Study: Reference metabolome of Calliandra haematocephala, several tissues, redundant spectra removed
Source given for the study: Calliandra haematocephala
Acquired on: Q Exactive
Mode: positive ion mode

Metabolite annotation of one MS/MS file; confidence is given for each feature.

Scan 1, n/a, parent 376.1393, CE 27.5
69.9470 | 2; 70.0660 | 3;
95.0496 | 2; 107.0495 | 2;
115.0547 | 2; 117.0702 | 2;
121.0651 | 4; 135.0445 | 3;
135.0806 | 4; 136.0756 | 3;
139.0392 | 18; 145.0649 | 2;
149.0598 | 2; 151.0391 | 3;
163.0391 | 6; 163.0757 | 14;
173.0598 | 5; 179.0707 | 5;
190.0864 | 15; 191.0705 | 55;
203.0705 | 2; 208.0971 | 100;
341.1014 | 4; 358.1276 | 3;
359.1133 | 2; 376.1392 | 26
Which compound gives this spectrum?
Ion formula C19H22NO7+; adduct and structure open.
Annotated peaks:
- 121.0651: C8H9O+
- 139.0392: C7H7O3+
- 163.0391: C9H7O3+
- 163.0757: C10H11O2+
- 173.0598: C11H9O2+
- 179.0707: C10H11O3+
- 190.0864: C11H12NO2+
- 191.0705: C11H11O3+
- 208.0971: C11H14NO3+
- 376.1392: C19H22NO7+ (precursor)

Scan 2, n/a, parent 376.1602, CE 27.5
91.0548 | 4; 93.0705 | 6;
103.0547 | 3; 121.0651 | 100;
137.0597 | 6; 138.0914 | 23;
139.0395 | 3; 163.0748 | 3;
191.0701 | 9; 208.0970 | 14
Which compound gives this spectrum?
Ion formula probably C16H26NO9+.
Annotated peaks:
- 91.0548: C7H7+
- 93.0705: C7H9+
- 121.0651: C8H9O+
- 137.0597: C8H9O2+
- 138.0914: C8H12NO+
- 191.0701: C11H11O3+
- 208.0970: C11H14NO3+

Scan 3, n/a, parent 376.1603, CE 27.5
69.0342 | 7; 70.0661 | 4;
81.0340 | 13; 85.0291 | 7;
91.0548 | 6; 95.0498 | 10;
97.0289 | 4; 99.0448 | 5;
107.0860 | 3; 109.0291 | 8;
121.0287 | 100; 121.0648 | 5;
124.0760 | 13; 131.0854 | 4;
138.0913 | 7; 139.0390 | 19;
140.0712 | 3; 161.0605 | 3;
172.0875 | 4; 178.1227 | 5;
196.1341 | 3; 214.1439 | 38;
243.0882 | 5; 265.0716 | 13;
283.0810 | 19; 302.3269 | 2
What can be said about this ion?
Ion formula C16H26NO9+; adduct and structure open.
Annotated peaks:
- 69.0342: C4H5O+
- 81.0340: C5H5O+
- 85.0291: C4H5O2+
- 91.0548: C7H7+
- 95.0498: C6H7O+
- 97.0289: C5H5O2+
- 99.0448: C5H7O2+
- 109.0291: C6H5O2+
- 121.0287: C7H5O2+
- 121.0648: C8H9O+
- 131.0854: C10H11+
- 139.0390: C7H7O3+
- 178.1227: C11H16NO+
- 214.1439: C11H20NO3+
- 265.0716: C13H13O6+
- 283.0810: C13H15O7+

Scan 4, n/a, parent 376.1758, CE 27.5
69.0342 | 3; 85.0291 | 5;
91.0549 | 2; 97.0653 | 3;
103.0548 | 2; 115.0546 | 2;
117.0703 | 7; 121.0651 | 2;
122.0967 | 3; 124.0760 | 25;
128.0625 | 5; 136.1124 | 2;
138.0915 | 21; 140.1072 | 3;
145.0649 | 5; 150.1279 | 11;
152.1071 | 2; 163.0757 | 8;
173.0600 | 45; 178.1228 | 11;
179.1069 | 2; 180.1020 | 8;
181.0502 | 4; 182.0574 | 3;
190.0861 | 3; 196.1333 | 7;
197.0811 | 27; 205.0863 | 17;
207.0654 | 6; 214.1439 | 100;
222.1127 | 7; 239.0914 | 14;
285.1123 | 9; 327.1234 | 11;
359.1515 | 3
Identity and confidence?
Ion formula C20H26NO6+; adduct and structure open.
Annotated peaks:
- 85.0291: C4H5O2+
- 117.0703: C9H9+
- 145.0649: C10H9O+
- 150.1279: C10H16N+
- 163.0757: C10H11O2+
- 173.0600: C11H9O2+
- 178.1228: C11H16NO+
- 180.1020: C10H14NO2+
- 196.1333: C11H18NO2+
- 197.0811: C10H13O4+
- 205.0863: C12H13O3+
- 207.0654: C11H11O4+
- 214.1439: C11H20NO3+
- 222.1127: C12H16NO3+
- 239.0914: C12H15O5+
- 285.1123: C17H17O4+
- 327.1234: C19H19O5+

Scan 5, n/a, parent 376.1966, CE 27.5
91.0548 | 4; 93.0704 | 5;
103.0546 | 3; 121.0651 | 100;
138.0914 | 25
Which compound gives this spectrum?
Level 4: C17H30NO8+.
Annotated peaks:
- 93.0704: C7H9+
- 121.0651: C8H9O+
